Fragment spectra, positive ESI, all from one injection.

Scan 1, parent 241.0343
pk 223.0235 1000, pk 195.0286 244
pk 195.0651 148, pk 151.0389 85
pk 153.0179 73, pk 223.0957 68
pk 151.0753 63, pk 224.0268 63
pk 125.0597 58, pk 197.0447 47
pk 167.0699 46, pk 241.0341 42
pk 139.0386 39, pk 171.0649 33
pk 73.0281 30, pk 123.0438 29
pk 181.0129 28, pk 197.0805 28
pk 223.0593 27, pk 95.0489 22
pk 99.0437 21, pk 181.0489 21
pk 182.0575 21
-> Likely formula C10H8O7 ([M+H]+, ion C10H9O7+). RT = 7.3 min

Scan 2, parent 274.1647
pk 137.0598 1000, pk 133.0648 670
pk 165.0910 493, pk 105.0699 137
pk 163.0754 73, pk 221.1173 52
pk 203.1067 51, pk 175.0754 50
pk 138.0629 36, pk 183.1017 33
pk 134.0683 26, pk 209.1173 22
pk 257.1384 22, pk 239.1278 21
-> The ion is C13H24NO5+. RT = 7.3 min

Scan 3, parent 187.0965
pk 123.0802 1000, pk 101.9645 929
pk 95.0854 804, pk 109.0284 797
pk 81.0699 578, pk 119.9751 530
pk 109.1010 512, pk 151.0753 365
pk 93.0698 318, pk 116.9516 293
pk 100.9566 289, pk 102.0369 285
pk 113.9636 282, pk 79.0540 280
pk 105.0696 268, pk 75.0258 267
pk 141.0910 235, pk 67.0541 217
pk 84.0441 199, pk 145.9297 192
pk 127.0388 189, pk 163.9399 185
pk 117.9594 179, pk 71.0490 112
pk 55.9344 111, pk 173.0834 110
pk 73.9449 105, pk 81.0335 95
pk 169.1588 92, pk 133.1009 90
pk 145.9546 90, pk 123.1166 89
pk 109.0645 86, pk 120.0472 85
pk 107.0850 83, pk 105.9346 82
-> Likely formula C9H14O4 ([M+H]+, ion C9H15O4+). RT = 7.3 min

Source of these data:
Listed for the study as a whole: Aspergillaceae sp., Meruliaceae sp.
Acquired on: Q Exactive Plus
Extract: 50/50 methanol/water
Material: unwetted wood shavings
Title: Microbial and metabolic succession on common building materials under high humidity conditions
Keywords: metabolomics, built environment, wood
